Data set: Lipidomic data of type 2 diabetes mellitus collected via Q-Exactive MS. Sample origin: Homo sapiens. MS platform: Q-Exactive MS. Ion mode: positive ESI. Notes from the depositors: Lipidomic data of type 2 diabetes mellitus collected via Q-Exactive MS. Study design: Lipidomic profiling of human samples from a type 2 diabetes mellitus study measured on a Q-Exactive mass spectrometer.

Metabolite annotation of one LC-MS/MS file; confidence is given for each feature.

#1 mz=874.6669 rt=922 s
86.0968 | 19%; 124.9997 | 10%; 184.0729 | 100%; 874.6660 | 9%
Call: Lipid: PC O-44:7 (C52H92NO7P, [M+H]+).
Peak formulas, by exact mass: m/z 874.6660 C52H93NO7P+ (precursor) | m/z 184.0729 C5H15NO4P+ | m/z 124.9997 C2H6O4P+ | m/z 86.0968 C5H12N+

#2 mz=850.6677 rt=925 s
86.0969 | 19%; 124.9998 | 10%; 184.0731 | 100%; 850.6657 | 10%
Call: Level 3: PC O-42:5 | C50H92NO7P | [M+H]+.
Peak formulas, by exact mass: m/z 850.6657 C50H93NO7P+ (precursor) | m/z 184.0731 C5H15NO4P+ | m/z 124.9998 C2H6O4P+ | m/z 86.0969 C5H12N+

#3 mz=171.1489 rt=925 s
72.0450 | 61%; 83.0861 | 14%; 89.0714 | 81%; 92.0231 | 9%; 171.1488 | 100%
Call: Likely formula C9H18N2O ([M+H]+, ion C9H19N2O+).
Peak formulas, by exact mass: m/z 171.1488 C9H19N2O+ (precursor) | m/z 89.0714 C3H9N2O+ loss of C6H10 | m/z 83.0861 C6H11+ loss of C3H8N2O | m/z 72.0450 C3H6NO+ loss of C6H13N
Candidates for C9H18N2O [M+H]+, with the chance of each: 28% 3-Cyclohexyl-1,1-dimethylurea, CN(C)C(=O)NC1CCCCC1 | 72% none of these

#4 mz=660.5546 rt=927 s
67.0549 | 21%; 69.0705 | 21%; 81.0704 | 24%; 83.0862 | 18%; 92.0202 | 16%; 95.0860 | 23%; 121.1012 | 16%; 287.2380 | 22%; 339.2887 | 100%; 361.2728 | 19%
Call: Level 3: DG 18:1_20:4 | C41H70O5 | [M+NH4]+.
Peak formulas, by exact mass: m/z 287.2380 C20H31O+ | m/z 121.1012 C9H13+ | m/z 95.0860 C7H11+ | m/z 83.0862 C6H11+ | m/z 81.0704 C6H9+ | m/z 69.0705 C5H9+ | m/z 67.0549 C5H7+

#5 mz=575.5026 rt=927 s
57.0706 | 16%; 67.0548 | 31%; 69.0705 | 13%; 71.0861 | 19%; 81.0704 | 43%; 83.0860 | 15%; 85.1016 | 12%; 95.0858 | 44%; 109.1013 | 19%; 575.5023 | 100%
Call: The ion is C37H67O4+.
Peak formulas, by exact mass: m/z 575.5023 C37H67O4+ (precursor) | m/z 109.1013 C8H13+ | m/z 95.0858 C7H11+ | m/z 85.1016 C6H13+ | m/z 83.0860 C6H11+ | m/z 81.0704 C6H9+ | m/z 71.0861 C5H11+ | m/z 69.0705 C5H9+ | m/z 67.0548 C5H7+ | m/z 57.0706 C4H9+

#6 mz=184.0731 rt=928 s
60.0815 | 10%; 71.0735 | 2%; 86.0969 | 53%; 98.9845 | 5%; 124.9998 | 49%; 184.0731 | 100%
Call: The ion is C5H15NO4P+.
Peak formulas, by exact mass: m/z 184.0731 C5H15NO4P+ (precursor) | m/z 124.9998 C2H6O4P+ loss of C3H9N | m/z 98.9845 H4O4P+ loss of C5H11N | m/z 86.0969 C5H12N+ loss of H3PO4 | m/z 60.0815 C3H10N+

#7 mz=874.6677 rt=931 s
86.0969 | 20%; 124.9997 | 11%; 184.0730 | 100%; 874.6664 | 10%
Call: ether phosphatidylcholine; PC O-44:7; C52H92NO7P; [M+H]+.
Peak formulas, by exact mass: m/z 874.6664 C52H93NO7P+ (precursor) | m/z 184.0730 C5H15NO4P+ | m/z 124.9997 C2H6O4P+ | m/z 86.0969 C5H12N+

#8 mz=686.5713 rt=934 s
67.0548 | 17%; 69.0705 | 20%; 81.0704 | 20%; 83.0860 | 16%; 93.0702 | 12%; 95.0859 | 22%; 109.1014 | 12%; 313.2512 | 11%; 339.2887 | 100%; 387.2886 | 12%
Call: [M+NH4]+ of DG 18:1_22:5, C43H72O5 (rule-based lipid annotation).
Peak formulas, by exact mass: m/z 109.1014 C8H13+ | m/z 95.0859 C7H11+ | m/z 93.0702 C7H9+ | m/z 83.0860 C6H11+ | m/z 81.0704 C6H9+ | m/z 69.0705 C5H9+ | m/z 67.0548 C5H7+

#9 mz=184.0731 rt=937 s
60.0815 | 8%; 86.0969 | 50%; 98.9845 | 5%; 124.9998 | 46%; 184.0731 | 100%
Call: The ion is C5H15NO4P+.
Peak formulas, by exact mass: m/z 184.0731 C5H15NO4P+ (precursor) | m/z 124.9998 C2H6O4P+ loss of C3H9N | m/z 98.9845 H4O4P+ loss of C5H11N | m/z 86.0969 C5H12N+ loss of H3PO4 | m/z 60.0815 C3H10N+

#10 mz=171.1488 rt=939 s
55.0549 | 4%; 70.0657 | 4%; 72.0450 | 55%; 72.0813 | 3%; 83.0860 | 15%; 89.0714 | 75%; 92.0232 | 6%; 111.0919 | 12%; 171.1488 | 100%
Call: Likely formula C9H18N2O ([M+H]+, ion C9H19N2O+).
Peak formulas, by exact mass: m/z 171.1488 C9H19N2O+ (precursor) | m/z 111.0919 C6H11N2+ loss of C3H8O | m/z 89.0714 C3H9N2O+ loss of C6H10 | m/z 83.0860 C6H11+ loss of C3H8N2O | m/z 72.0813 C4H10N+ loss of C5H9NO | m/z 72.0450 C3H6NO+ loss of C6H13N | m/z 70.0657 C4H8N+ | m/z 55.0549 C4H7+
Candidates for C9H18N2O [M+H]+, with the chance of each: 28% 3-Cyclohexyl-1,1-dimethylurea, CN(C)C(=O)NC1CCCCC1 | 72% none of these

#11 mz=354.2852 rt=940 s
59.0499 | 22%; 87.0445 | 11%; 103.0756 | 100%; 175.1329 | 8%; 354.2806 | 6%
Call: Likely formula C17H36O6 ([M+NH4]+, ion C17H40NO6+). Class: Organooxygen compounds.
Peak formulas, by exact mass: m/z 175.1329 C9H19O3+ | m/z 103.0756 C5H11O2+ | m/z 87.0445 C4H7O2+ | m/z 59.0499 C3H7O+
Candidates for C17H36O6 [M+NH4]+, with the chance of each: 42% CCCCOCCOCCOCOCCOCCOCCCC | 58% none of these

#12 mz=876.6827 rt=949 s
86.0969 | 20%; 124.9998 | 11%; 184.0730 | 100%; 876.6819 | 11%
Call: ether phosphatidylcholine; PC O-44:6; C52H94NO7P; [M+H]+.
Peak formulas, by exact mass: m/z 876.6819 C52H95NO7P+ (precursor) | m/z 184.0730 C5H15NO4P+ | m/z 124.9998 C2H6O4P+ | m/z 86.0969 C5H12N+

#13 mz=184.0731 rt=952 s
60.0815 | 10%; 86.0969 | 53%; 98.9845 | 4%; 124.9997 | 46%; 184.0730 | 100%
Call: The ion is C5H15NO4P+. Possibly formed in the source.
Peak formulas, by exact mass: m/z 184.0730 C5H15NO4P+ (precursor) | m/z 124.9997 C2H6O4P+ loss of C3H9N | m/z 98.9845 H4O4P+ loss of C5H11N | m/z 86.0969 C5H12N+ loss of H3PO4 | m/z 60.0815 C3H10N+

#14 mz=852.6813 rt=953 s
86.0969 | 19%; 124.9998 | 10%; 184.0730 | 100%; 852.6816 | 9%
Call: [M+H]+ of PC O-42:4, C50H94NO7P (rule-based lipid annotation).
Peak formulas, by exact mass: m/z 852.6816 C50H95NO7P+ (precursor) | m/z 184.0730 C5H15NO4P+ | m/z 124.9998 C2H6O4P+ | m/z 86.0969 C5H12N+

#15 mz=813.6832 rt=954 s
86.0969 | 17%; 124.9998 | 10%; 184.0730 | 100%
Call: SM 42:2;O2, C47H93N2O6P, [M+H]+; sphingomyelin by its class-specific fragments.
Peak formulas, by exact mass: m/z 184.0730 C5H15NO4P+ | m/z 124.9998 C2H6O4P+ | m/z 86.0969 C5H12N+

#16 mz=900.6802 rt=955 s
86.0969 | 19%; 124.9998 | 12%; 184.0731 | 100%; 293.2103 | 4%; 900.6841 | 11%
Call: The ion is C52H96NNaO7P+. Class: Glycerophospholipids. This ion alone may not settle the call.
Peak formulas, by exact mass: m/z 900.6841 C52H96NNaO7P+ (precursor) | m/z 293.2103 C16H30NaO3+ | m/z 86.0969 C5H12N+

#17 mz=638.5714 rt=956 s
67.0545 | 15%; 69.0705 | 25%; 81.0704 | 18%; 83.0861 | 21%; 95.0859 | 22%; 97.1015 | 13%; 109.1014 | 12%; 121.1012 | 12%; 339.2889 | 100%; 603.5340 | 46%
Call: Level 3: DG 18:1_18:1 | C39H72O5 | [M+NH4]+.
Peak formulas, by exact mass: m/z 121.1012 C9H13+ | m/z 109.1014 C8H13+ | m/z 97.1015 C7H13+ | m/z 95.0859 C7H11+ | m/z 83.0861 C6H11+ | m/z 81.0704 C6H9+ | m/z 69.0705 C5H9+ | m/z 67.0545 C5H7+

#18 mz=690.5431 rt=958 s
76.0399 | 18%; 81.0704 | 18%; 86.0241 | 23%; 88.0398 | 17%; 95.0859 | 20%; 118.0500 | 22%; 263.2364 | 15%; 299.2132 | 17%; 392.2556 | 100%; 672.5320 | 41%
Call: Formula only (level 4): C38H76NO7P, [M+H]+.
Peak formulas, by exact mass: m/z 672.5320 C38H75NO6P+ loss of H2O | m/z 392.2556 C19H39NO5P+ | m/z 118.0500 C4H8NO3+ | m/z 95.0859 C7H11+ | m/z 88.0398 C3H6NO2+ | m/z 86.0241 C3H4NO2+ | m/z 81.0704 C6H9+ | m/z 76.0399 C2H6NO2+

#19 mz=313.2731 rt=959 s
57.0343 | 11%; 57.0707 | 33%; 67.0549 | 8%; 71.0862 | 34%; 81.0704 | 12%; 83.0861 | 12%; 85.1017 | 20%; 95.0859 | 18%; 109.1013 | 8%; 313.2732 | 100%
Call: The ion is C19H37O3+.
Peak formulas, by exact mass: m/z 313.2732 C19H37O3+ (precursor) | m/z 109.1013 C8H13+ | m/z 95.0859 C7H11+ | m/z 85.1017 C6H13+ | m/z 83.0861 C6H11+ | m/z 81.0704 C6H9+ | m/z 71.0862 C5H11+ | m/z 67.0549 C5H7+ | m/z 57.0707 C4H9+ | m/z 57.0343 C3H5O+

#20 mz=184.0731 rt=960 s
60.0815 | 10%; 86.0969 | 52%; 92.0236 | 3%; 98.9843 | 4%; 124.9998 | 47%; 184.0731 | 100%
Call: The ion is C5H15NO4P+.
Peak formulas, by exact mass: m/z 184.0731 C5H15NO4P+ (precursor) | m/z 124.9998 C2H6O4P+ loss of C3H9N | m/z 98.9843 H4O4P+ loss of C5H11N | m/z 86.0969 C5H12N+ loss of H3PO4 | m/z 60.0815 C3H10N+

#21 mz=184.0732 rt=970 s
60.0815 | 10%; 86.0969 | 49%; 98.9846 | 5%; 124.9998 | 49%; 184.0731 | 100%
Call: The ion is C5H15NO4P+.
Peak formulas, by exact mass: m/z 184.0731 C5H15NO4P+ (precursor) | m/z 124.9998 C2H6O4P+ loss of C3H9N | m/z 98.9846 H4O4P+ loss of C5H11N | m/z 86.0969 C5H12N+ loss of H3PO4 | m/z 60.0815 C3H10N+

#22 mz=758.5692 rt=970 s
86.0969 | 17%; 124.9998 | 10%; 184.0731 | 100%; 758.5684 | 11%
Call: phosphatidylcholine; PC 34:2; C42H80NO8P; [M+H]+.
Peak formulas, by exact mass: m/z 758.5684 C42H81NO8P+ (precursor) | m/z 184.0731 C5H15NO4P+ | m/z 124.9998 C2H6O4P+ | m/z 86.0969 C5H12N+

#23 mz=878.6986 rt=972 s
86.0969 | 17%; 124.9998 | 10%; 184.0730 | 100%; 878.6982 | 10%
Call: Lipid: PC O-44:5 (C52H96NO7P, [M+H]+).
Peak formulas, by exact mass: m/z 878.6982 C52H97NO7P+ (precursor) | m/z 184.0730 C5H15NO4P+ | m/z 124.9998 C2H6O4P+ | m/z 86.0969 C5H12N+

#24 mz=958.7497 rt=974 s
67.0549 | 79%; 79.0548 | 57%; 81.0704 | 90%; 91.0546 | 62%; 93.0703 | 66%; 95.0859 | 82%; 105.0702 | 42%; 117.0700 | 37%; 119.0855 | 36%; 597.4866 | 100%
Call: Level 4: C61H100NO7+.
Peak formulas, by exact mass: m/z 119.0855 C9H11+ | m/z 117.0700 C9H9+ | m/z 105.0702 C8H9+ | m/z 95.0859 C7H11+ | m/z 93.0703 C7H9+ | m/z 91.0546 C7H7+ | m/z 81.0704 C6H9+ | m/z 79.0548 C6H7+ | m/z 67.0549 C5H7+

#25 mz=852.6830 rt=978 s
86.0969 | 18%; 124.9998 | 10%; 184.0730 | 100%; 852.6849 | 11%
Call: Lipid: PC O-42:4 (C50H94NO7P, [M+H]+).
Peak formulas, by exact mass: m/z 852.6849 C50H95NO7P+ (precursor) | m/z 184.0730 C5H15NO4P+ | m/z 124.9998 C2H6O4P+ | m/z 86.0969 C5H12N+

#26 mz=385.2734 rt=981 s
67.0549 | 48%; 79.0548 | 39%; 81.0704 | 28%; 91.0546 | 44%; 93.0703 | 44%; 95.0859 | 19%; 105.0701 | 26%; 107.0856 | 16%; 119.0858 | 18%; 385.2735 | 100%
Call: The ion is C25H37O3+.
Peak formulas, by exact mass: m/z 385.2735 C25H37O3+ (precursor) | m/z 119.0858 C9H11+ | m/z 107.0856 C8H11+ | m/z 105.0701 C8H9+ | m/z 95.0859 C7H11+ | m/z 93.0703 C7H9+ | m/z 91.0546 C7H7+ | m/z 81.0704 C6H9+ | m/z 79.0548 C6H7+ | m/z 67.0549 C5H7+

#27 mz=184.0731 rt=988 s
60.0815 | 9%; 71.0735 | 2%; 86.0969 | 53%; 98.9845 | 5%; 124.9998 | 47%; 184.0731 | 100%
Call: The ion is C5H15NO4P+. Possibly formed in the source.
Peak formulas, by exact mass: m/z 184.0731 C5H15NO4P+ (precursor) | m/z 124.9998 C2H6O4P+ loss of C3H9N | m/z 98.9845 H4O4P+ loss of C5H11N | m/z 86.0969 C5H12N+ loss of H3PO4 | m/z 60.0815 C3H10N+

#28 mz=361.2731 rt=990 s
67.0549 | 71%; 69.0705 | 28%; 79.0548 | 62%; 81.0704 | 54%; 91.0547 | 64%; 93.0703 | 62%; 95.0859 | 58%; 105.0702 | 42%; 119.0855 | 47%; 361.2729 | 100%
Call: The ion is C23H37O3+.
Peak formulas, by exact mass: m/z 361.2729 C23H37O3+ (precursor) | m/z 119.0855 C9H11+ | m/z 105.0702 C8H9+ | m/z 95.0859 C7H11+ | m/z 93.0703 C7H9+ | m/z 91.0547 C7H7+ | m/z 81.0704 C6H9+ | m/z 79.0548 C6H7+ | m/z 69.0705 C5H9+ | m/z 67.0549 C5H7+

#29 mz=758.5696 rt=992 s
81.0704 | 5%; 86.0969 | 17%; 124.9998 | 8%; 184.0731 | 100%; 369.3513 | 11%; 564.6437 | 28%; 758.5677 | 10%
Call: PC 34:2, C42H80NO8P, [M+H]+; phosphatidylcholine by its class-specific fragments.
Peak formulas, by exact mass: m/z 758.5677 C42H81NO8P+ (precursor) | m/z 369.3513 C27H45+ | m/z 184.0731 C5H15NO4P+ | m/z 124.9998 C2H6O4P+ | m/z 86.0969 C5H12N+ | m/z 81.0704 C6H9+

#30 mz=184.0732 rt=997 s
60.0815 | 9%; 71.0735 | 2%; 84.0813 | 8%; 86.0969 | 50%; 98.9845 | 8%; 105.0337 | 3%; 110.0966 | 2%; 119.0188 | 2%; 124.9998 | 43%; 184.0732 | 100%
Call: The ion is C5H15NO4P+.
Peak formulas, by exact mass: m/z 184.0732 C5H15NO4P+ (precursor) | m/z 124.9998 C2H6O4P+ loss of C3H9N | m/z 98.9845 H4O4P+ loss of C5H11N | m/z 86.0969 C5H12N+ loss of H3PO4 | m/z 84.0813 C5H10N+ loss of H5O4P | m/z 60.0815 C3H10N+

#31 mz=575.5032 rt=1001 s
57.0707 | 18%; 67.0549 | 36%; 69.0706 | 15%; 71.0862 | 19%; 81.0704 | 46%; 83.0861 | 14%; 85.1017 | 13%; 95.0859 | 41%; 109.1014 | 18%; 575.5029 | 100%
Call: The ion is C37H67O4+.
Peak formulas, by exact mass: m/z 575.5029 C37H67O4+ (precursor) | m/z 109.1014 C8H13+ | m/z 95.0859 C7H11+ | m/z 85.1017 C6H13+ | m/z 83.0861 C6H11+ | m/z 81.0704 C6H9+ | m/z 71.0862 C5H11+ | m/z 69.0706 C5H9+ | m/z 67.0549 C5H7+ | m/z 57.0707 C4H9+

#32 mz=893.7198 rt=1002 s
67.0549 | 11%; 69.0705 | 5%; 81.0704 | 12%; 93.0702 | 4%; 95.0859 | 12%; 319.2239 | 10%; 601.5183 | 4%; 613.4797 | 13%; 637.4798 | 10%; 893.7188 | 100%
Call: Ion formula probably C55H98NaO7+.
Peak formulas, by exact mass: m/z 893.7188 C55H98NaO7+ (precursor) | m/z 637.4798 C39H66NaO5+ | m/z 613.4797 C37H66NaO5+ | m/z 601.5183 C37H70NaO4+ | m/z 95.0859 C7H11+ | m/z 93.0702 C7H9+ | m/z 81.0704 C6H9+ | m/z 69.0705 C5H9+ | m/z 67.0549 C5H7+

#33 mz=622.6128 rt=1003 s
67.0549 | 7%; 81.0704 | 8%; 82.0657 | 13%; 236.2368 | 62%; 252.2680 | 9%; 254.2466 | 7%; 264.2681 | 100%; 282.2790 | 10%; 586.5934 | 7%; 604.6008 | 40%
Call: Level 3: Cer 40:1;O2 | C40H79NO3 | [M+H]+.
Peak formulas, by exact mass: m/z 586.5934 C40H76NO+ loss of 2 H2O | m/z 282.2790 C18H36NO+ | m/z 82.0657 C5H8N+ | m/z 81.0704 C6H9+ | m/z 67.0549 C5H7+

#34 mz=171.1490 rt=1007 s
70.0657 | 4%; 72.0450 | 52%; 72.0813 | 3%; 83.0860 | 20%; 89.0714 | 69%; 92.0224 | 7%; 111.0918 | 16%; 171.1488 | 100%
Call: Likely formula C9H18N2O ([M+H]+, ion C9H19N2O+).
Peak formulas, by exact mass: m/z 171.1488 C9H19N2O+ (precursor) | m/z 111.0918 C6H11N2+ loss of C3H8O | m/z 89.0714 C3H9N2O+ loss of C6H10 | m/z 83.0860 C6H11+ loss of C3H8N2O | m/z 72.0813 C4H10N+ loss of C5H9NO | m/z 72.0450 C3H6NO+ loss of C6H13N | m/z 70.0657 C4H8N+
Candidates for C9H18N2O [M+H]+, with the chance of each: 28% 3-Cyclohexyl-1,1-dimethylurea, CN(C)C(=O)NC1CCCCC1 | 72% none of these

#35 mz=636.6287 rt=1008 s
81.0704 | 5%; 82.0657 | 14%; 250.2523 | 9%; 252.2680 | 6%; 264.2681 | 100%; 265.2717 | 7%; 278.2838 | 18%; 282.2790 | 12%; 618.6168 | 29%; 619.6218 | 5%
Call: Lipid: Cer 18:1;O2/23:0 (C41H81NO3, [M+H]+). Double-bond positions are not determined.
Peak formulas, by exact mass: m/z 282.2790 C18H36NO+ | m/z 82.0657 C5H8N+ | m/z 81.0704 C6H9+

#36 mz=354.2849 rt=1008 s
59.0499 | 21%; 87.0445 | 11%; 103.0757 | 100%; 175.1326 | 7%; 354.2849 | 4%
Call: Likely formula C17H36O6 ([M+NH4]+, ion C17H40NO6+).
Peak formulas, by exact mass: m/z 354.2849 C17H40NO6+ (precursor) | m/z 175.1326 C9H19O3+ | m/z 103.0757 C5H11O2+ | m/z 87.0445 C4H7O2+ | m/z 59.0499 C3H7O+
Candidates for C17H36O6 [M+NH4]+, with the chance of each: 42% CCCCOCCOCCOCOCCOCCOCCCC | 58% none of these

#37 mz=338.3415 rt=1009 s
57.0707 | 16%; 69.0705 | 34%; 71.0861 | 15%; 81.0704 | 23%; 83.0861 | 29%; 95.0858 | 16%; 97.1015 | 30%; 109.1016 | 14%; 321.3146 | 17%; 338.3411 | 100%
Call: C22H43NO, seen as [M+H]+: FA 22:1 amide.
Peak formulas, by exact mass: m/z 338.3411 C22H44NO+ (precursor) | m/z 109.1016 C8H13+ | m/z 97.1015 C7H13+ | m/z 95.0858 C7H11+ | m/z 83.0861 C6H11+ | m/z 81.0704 C6H9+ | m/z 71.0861 C5H11+ | m/z 69.0705 C5H9+ | m/z 57.0707 C4H9+

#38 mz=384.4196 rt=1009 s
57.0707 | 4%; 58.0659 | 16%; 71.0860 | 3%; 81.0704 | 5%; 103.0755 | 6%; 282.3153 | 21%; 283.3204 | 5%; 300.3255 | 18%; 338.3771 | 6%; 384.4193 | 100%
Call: The ion is C25H54NO+.
Peak formulas, by exact mass: m/z 384.4193 C25H54NO+ (precursor) | m/z 282.3153 C19H40N+ | m/z 81.0704 C6H9+ | m/z 71.0860 C5H11+ | m/z 58.0659 C3H8N+ | m/z 57.0707 C4H9+
